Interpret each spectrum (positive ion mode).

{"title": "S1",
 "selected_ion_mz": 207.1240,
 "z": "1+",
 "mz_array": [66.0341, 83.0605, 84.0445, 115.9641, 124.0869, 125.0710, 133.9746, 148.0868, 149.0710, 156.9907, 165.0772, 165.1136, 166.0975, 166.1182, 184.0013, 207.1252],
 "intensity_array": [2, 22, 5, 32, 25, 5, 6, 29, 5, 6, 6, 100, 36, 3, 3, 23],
 "ion": ["", "C4H7N2+ loss of C6H8N2O", "C4H6NO+ loss of C6H9N3", "", "C6H10N3+ loss of C4H5NO", "C6H9N2O+ loss of C4H6N2", "", "C8H10N3+ loss of C2H5NO", "C8H9N2O+ loss of C2H6N2", "", "C7H9N4O+ loss of C3H6", "C8H13N4+ loss of C2H2O", "C8H12N3O+ loss of C2H3N", "", "", "precursor"]}
Result: Composition C10H15N4O+; not identified further. It comes off at 11.7 min.

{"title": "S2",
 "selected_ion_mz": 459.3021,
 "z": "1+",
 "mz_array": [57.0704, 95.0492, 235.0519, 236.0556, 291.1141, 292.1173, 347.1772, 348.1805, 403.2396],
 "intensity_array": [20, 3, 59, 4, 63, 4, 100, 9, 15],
 "ion": ["C4H9+", "", "C12H12O3P+", "", "C16H20O3P+ loss of C12H24", "", "C20H28O3P+ loss of C8H16", "", "C24H36O3P+ loss of C4H8"]}
Result: C28H44O3P+; most likely C28H43O3P as [M+H]+. No structure assigned. Likely class: Benzene and substituted derivatives. It comes off at 9.2 min.
Possible structures for C28H43O3P [M+H]+ (probability): bis(2,4-ditert-butylphenyl) hydrogen phosphite, CC(C)(C)c1ccc(OP(O)Oc2ccc(C(C)(C)C)cc2C(C)(C)C)c(C(C)(C)C)c1, p=31%; bis(3,5-ditert-butylphenyl) hydrogen phosphite, CC(C)(C)c1cc(OP(O)Oc2cc(C(C)(C)C)cc(C(C)(C)C)c2)cc(C(C)(C)C)c1, p=3%; bis(3,4-ditert-butylphenyl) hydrogen phosphite, CC(C)(C)c1ccc(OP(O)Oc2ccc(C(C)(C)C)c(C(C)(C)C)c2)cc1C(C)(C)C, p=3%; none of these, p=63%

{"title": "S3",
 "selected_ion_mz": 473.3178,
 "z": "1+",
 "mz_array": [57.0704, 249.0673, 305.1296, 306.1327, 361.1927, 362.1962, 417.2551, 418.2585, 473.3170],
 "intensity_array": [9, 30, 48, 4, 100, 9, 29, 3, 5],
 "ion": ["C4H9+", "C13H14O3P+", "C17H22O3P+ loss of C12H24", "", "C21H30O3P+ loss of C8H16", "", "C25H38O3P+ loss of C4H8", "", "precursor"]}
Result: C29H46O3P+; most likely C29H45O3P as [M+H]+. No structure assigned. Likely class: Benzene and substituted derivatives. It comes off at 9.1 min.
Possible structures for C29H45O3P [M+H]+ (probability): CC(C)(C)c1ccc(OP(C)(=O)Oc2ccc(C(C)(C)C)cc2C(C)(C)C)c(C(C)(C)C)c1, p=25%; bis(2,4-ditert-butylphenyl) methyl phosphite, COP(Oc1ccc(C(C)(C)C)cc1C(C)(C)C)Oc1ccc(C(C)(C)C)cc1C(C)(C)C, p=14%; Cc1cc(C(C)(C)C)c(OP(O)Oc2ccc(C(C)(C)C)cc2C(C)(C)C)c(C(C)(C)C)c1, p=11%; none of these, p=50%

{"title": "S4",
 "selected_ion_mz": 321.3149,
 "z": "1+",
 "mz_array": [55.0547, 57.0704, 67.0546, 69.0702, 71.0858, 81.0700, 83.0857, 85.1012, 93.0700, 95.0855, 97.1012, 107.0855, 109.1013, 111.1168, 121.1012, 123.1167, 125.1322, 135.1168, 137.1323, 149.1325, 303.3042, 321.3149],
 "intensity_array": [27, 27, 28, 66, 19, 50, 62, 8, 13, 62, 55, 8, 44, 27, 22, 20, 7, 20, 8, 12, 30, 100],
 "ion": ["C4H7+", "C4H9+", "C5H7+", "C5H9+", "C5H11+", "C6H9+", "C6H11+", "C6H13+", "C7H9+", "C7H11+", "C7H13+", "C8H11+", "C8H13+", "C8H15+", "C9H13+", "C9H15+ loss of C13H26O", "C9H17+ loss of C13H24O", "C10H15+ loss of C12H26O", "C10H17+ loss of C12H24O", "C11H17+ loss of C11H24O", "C22H39+ loss of H2O", "precursor"]}
Result: Composition C22H41O+; not identified further. Likely class: Fatty Acyls. It comes off at 9.0 min.

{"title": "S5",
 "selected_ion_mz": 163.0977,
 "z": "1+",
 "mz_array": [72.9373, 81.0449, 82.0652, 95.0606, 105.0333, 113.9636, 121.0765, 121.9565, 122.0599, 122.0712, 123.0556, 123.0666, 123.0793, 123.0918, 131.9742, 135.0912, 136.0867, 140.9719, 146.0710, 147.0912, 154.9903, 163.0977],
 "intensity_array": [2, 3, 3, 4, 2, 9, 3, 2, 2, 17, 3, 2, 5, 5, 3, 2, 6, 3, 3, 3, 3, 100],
 "ion": ["", "C4H5N2+ loss of C4H6N2", "C5H8N+ loss of C3H3N3", "C5H7N2+ loss of C3H4N2", "", "", "C7H9N2+ loss of CH2N2", "", "", "C6H8N3+ loss of C2H3N", "", "C5H7N4+ loss of C3H4", "C6H9N3+•", "C7H11N2+ loss of CN2", "", "", "C7H10N3+ loss of HCN", "", "C8H8N3+ loss of NH3", "", "", "precursor"]}
Result: Composition C8H11N4+; not identified further. It comes off at 9.0 min.

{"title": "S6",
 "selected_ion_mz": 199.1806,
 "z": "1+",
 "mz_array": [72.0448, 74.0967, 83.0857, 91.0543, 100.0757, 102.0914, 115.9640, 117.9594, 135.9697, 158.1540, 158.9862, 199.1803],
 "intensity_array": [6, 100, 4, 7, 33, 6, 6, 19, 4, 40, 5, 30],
 "ion": ["C3H6NO+ loss of C8H17N", "C4H12N+ loss of C7H11NO", "", "C7H7+ loss of C4H16N2O", "C5H10NO+ loss of C6H13N", "C5H12NO+ loss of C6H11N", "", "", "", "C9H20NO+ loss of C2H3N", "", "precursor"]}
Result: Composition C11H23N2O+; not identified further. Likely class: Organic carbonic acids and derivatives. It comes off at 9.5 min.

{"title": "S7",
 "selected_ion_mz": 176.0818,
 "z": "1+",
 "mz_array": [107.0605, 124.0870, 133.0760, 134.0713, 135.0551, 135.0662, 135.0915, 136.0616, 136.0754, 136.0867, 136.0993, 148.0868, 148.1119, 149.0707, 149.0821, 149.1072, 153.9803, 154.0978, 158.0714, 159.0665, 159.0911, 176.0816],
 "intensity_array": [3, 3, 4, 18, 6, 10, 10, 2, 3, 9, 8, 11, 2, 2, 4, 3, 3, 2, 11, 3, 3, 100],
 "ion": ["C6H7N2+ loss of C3H3NO", "", "C8H9N2+ loss of HNCO", "C7H8N3+ loss of C2H2O", "C7H7N2O+ loss of C2H3N", "", "", "", "C8H10NO+ loss of CN2", "", "", "C8H10N3+ loss of CO", "", "C8H9N2O+ loss of HCN", "", "", "", "", "C9H8N3+ loss of H2O", "", "", "precursor"]}
Result: Composition C9H10N3O+; not identified further. It comes off at 11.8 min.

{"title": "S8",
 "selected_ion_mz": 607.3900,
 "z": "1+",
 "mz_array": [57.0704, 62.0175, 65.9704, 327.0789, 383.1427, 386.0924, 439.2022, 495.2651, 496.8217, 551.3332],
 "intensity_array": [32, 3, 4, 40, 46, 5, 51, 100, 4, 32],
 "ion": ["C4H9+", "", "", "C18H16O4P+", "", "", "C26H32O4P+ loss of C12H24", "C30H40O4P+ loss of C8H16", "", ""]}
Result: C38H56O4P+; most likely C38H55O4P as [M+H]+. No structure assigned. Likely class: Organic phosphoric acids and derivatives. It comes off at 10.6 min.
Possible structures for C38H55O4P [M+H]+ (probability): CC(C)(C)c1ccc(OP(=O)(Oc2ccc(C(C)(C)C)cc2C(C)(C)C)Oc2ccc(C(C)(C)C)cc2C(C)(C)C)cc1 (in silico), p=15%; (2-tert-butylphenyl) bis(2,4-ditert-butylphenyl) phosphate, CC(C)(C)c1ccc(OP(=O)(Oc2ccccc2C(C)(C)C)Oc2ccc(C(C)(C)C)cc2C(C)(C)C)c(C(C)(C)C)c1, p=14%; none of these, p=71%

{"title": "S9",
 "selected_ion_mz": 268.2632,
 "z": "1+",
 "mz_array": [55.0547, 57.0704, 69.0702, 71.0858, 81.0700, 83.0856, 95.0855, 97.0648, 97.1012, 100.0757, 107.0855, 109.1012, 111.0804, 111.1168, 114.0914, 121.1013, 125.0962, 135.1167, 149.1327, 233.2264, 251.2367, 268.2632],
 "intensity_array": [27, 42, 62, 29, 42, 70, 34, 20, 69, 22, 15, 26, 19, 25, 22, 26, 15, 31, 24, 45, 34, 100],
 "ion": ["C4H7+", "C4H9+", "C5H9+ loss of C12H25NO", "C5H11+ loss of C12H23NO", "C6H9+ loss of C11H25NO", "C6H11+ loss of C11H23NO", "C7H11+ loss of C10H23NO", "C6H9O+ loss of C11H25N", "C7H13+ loss of C10H21NO", "C5H10NO+ loss of C12H24", "C8H11+ loss of C9H23NO", "C8H13+ loss of C9H21NO", "C7H11O+ loss of C10H23N", "C8H15+ loss of C9H19NO", "C6H12NO+ loss of C11H22", "C9H13+ loss of C8H21NO", "C8H13O+ loss of C9H21N", "C10H15+ loss of C7H19NO", "", "C17H29+ loss of H2O + NH3", "C17H31O+ loss of NH3", "precursor"]}
Result: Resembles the [M+H]+ spectrum of FA 18:1 amide (m/z 282.2791); the precursor differs by -CH2. Formula C17H33NO, [M+H]+. Probably one CH2 fewer (demethylated form or lower homolog); the site is not known. It comes off at 9.0 min.

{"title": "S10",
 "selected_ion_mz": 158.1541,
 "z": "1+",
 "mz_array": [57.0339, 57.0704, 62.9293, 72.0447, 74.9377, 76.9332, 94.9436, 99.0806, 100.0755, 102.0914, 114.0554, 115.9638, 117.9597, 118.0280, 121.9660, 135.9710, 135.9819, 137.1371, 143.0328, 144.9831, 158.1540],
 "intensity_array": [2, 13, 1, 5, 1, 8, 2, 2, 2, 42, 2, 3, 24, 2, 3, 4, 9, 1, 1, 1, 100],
 "ion": ["", "C4H9+ loss of C5H11NO", "", "C3H6NO+ loss of C6H14", "", "", "", "C6H11O+ loss of C3H9N", "", "C5H12NO+ loss of C4H8", "", "", "", "", "", "", "", "", "", "", "precursor"]}
Result: Composition C9H20NO+; not identified further. May be an in-source fragment. It comes off at 9.5 min.

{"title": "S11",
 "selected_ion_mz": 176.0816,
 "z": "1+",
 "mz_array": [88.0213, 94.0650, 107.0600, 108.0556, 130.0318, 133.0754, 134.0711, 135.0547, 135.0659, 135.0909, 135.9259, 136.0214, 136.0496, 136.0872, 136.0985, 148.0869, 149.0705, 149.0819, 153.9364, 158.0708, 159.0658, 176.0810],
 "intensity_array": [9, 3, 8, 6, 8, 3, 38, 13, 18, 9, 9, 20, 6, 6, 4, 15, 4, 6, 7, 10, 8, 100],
 "ion": ["", "C6H8N+ loss of C3H2N2O", "C6H7N2+ loss of C3H3NO", "C5H6N3+ loss of C4H4O", "", "C8H9N2+ loss of HNCO", "C7H8N3+ loss of C2H2O", "C7H7N2O+ loss of C2H3N", "", "", "", "", "C6H6N3O+ loss of C3H4", "", "", "C8H10N3+ loss of CO", "C8H9N2O+ loss of HCN", "", "", "C9H8N3+ loss of H2O", "", "precursor"]}
Result: Composition C9H10N3O+; not identified further. It comes off at 9.3 min.

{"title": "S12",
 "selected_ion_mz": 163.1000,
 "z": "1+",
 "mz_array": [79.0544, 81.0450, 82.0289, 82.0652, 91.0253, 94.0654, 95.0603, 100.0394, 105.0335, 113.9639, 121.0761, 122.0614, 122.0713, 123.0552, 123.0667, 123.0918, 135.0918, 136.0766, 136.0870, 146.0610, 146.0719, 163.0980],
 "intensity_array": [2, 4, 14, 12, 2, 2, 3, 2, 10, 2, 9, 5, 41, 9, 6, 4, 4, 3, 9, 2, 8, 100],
 "ion": ["C6H7+ loss of C2H4N4", "C4H5N2+ loss of C4H6N2", "", "C5H8N+ loss of C3H3N3", "", "C6H8N+ loss of C2H3N3", "C5H7N2+ loss of C3H4N2", "", "", "", "C7H9N2+ loss of CH2N2", "", "C6H8N3+ loss of C2H3N", "", "C5H7N4+ loss of C3H4", "C7H11N2+ loss of CN2", "", "", "C7H10N3+ loss of HCN", "", "C8H8N3+ loss of NH3", "precursor"]}
Result: Composition C8H11N4+; not identified further. It comes off at 9.5 min.

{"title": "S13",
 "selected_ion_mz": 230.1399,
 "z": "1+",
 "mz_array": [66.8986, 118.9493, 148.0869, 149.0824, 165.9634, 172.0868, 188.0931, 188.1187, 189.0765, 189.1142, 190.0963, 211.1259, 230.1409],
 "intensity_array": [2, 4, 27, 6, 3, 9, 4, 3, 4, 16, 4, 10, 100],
 "ion": ["", "", "C8H10N3+ loss of C4H6N2", "C7H9N4+ loss of C5H7N", "", "C10H10N3+ loss of C2H6N2", "C9H10N5+ loss of C3H6", "C11H14N3+ loss of CH2N2", "", "C10H13N4+ loss of C2H3N", "", "", "precursor"]}
Result: Composition C12H16N5+; not identified further. Likely class: Diazines. It comes off at 9.2 min.

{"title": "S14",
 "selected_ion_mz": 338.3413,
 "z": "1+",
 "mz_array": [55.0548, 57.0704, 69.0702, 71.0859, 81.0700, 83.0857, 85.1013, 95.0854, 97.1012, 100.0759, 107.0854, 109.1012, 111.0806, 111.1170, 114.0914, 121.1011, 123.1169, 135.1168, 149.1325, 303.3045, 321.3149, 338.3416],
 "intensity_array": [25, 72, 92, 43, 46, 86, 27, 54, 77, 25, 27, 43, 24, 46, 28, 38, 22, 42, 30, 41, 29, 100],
 "ion": ["C4H7+", "C4H9+", "C5H9+", "C5H11+", "C6H9+", "C6H11+", "C6H13+", "C7H11+", "C7H13+", "C5H10NO+", "C8H11+", "C8H13+", "C7H11O+", "C8H15+", "C6H12NO+", "C9H13+", "C9H15+", "C10H15+", "C11H17+ loss of C11H27NO", "C22H39+ loss of H2O + NH3", "C22H41O+ loss of NH3", "precursor"]}
Result: [M+H]+ of FA 22:1 amide, C22H43NO; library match, given at the level the spectrum supports. (fatty acid amide). It comes off at 9.0 min.

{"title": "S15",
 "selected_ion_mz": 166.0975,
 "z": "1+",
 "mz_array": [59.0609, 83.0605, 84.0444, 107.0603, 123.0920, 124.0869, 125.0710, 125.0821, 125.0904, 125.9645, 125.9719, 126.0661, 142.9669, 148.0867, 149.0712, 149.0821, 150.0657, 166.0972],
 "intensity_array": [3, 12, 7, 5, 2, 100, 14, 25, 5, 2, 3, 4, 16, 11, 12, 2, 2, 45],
 "ion": ["", "C4H7N2+ loss of C4H5NO", "C4H6NO+ loss of C4H6N2", "C6H7N2+ loss of C2H5NO", "", "C6H10N3+ loss of C2H2O", "C6H9N2O+ loss of C2H3N", "", "", "", "", "C5H8N3O+ loss of C3H4", "", "C8H10N3+ loss of H2O", "C8H9N2O+ loss of NH3", "", "", "precursor"]}
Result: C8H12N3O+; most likely C8H11N3O as [M+H]+. No structure assigned. It comes off at 9.2 min.
Possible structures for C8H11N3O [M+H]+ (probability): N-(2,5-dimethylpyrimidin-4-yl)acetamide, CC(=O)Nc1nc(C)ncc1C (in silico), p=9%; CC(=O)Nc1cnc(C)nc1C (in silico), p=4%; CC(=O)Nc1nc(C)cnc1C (in silico), p=4%; none of these, p=83%

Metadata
Organism: Mus musculus
Mass spectrometer: Q Exactive
Material: serum
Extract: methanol-water (4:1)
Treatment: sleep deprivation
Strain: C57BL/6N
Method: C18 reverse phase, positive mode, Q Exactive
Study: ONR Primary - plasma
